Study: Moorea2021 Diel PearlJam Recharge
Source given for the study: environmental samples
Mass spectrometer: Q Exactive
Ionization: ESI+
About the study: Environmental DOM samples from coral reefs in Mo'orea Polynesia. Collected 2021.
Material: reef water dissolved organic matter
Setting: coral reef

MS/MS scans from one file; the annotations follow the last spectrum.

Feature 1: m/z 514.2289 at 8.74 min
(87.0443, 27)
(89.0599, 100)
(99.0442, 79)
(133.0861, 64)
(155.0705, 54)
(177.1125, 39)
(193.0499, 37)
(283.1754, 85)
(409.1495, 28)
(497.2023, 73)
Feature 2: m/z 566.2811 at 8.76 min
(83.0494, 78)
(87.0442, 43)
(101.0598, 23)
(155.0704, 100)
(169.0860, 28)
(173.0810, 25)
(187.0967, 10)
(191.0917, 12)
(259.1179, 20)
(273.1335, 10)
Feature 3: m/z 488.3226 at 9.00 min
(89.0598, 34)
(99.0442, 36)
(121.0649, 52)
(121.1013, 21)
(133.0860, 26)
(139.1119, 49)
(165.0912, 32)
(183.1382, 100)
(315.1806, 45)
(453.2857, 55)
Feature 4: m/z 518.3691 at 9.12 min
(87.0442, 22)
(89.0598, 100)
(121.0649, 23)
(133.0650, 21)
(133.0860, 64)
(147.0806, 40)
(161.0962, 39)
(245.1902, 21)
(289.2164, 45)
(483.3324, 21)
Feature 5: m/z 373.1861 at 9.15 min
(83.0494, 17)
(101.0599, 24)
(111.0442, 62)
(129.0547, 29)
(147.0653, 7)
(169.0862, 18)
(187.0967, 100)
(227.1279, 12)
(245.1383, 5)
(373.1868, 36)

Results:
1 (514.2289): C24H36NO11+; most likely C24H32O11 as [M+NH4]+. No structure assigned.
Peak assignments: 87.0443 C4H7O2+ | 89.0599 C4H9O2+ | 99.0442 C5H7O2+ | 133.0861 C6H13O3+ | 155.0705 C8H11O3+ | 177.1125 C8H17O4+ | 193.0499 C10H9O4+ | 283.1754 C12H27O7+ | 409.1495 C20H25O9+ | 497.2023 C24H33O11+
2 (566.2811): C25H44NO13+; most likely C25H40O13 as [M+NH4]+. No structure assigned. Likely class: Carboxylic acids and derivatives.
Peak assignments: 83.0494 C5H7O+ | 87.0442 C4H7O2+ | 101.0598 C5H9O2+ | 155.0704 C8H11O3+ | 169.0860 C9H13O3+ | 173.0810 C8H13O4+ | 187.0967 C9H15O4+ | 191.0917 C8H15O5+ | 259.1179 C12H19O6+ | 273.1335 C13H21O6+
3 (488.3226): C25H46NO8+; most likely C25H42O8 as [M+NH4]+. No structure assigned.
Peak assignments: 89.0598 C4H9O2+ | 99.0442 C5H7O2+ | 121.0649 C8H9O+ | 121.1013 C9H13+ | 133.0860 C6H13O3+ | 139.1119 C9H15O+ | 165.0912 C10H13O2+ | 183.1382 C11H19O2+ | 315.1806 C16H27O6+ | 453.2857 C25H41O7+
4 (518.3691): C27H52NO8+; most likely C27H48O8 as [M+NH4]+. No structure assigned.
Peak assignments: 87.0442 C4H7O2+ | 121.0649 C8H9O+ | 133.0650 C9H9O+ | 147.0806 C10H11O+ | 161.0962 C11H13O+ | 245.1902 C17H25O+ | 483.3324 C27H47O7+
5 (373.1861): Composition C18H29O8+; not identified further.
Peak assignments: 83.0494 C5H7O+ | 101.0599 C5H9O2+ | 111.0442 C6H7O2+ | 129.0547 C6H9O3+ | 147.0653 C6H11O4+ | 169.0862 C9H13O3+ | 187.0967 C9H15O4+ | 227.1279 C12H19O4+ | 245.1383 C12H21O5+ | 373.1868 C18H29O8+ (precursor)
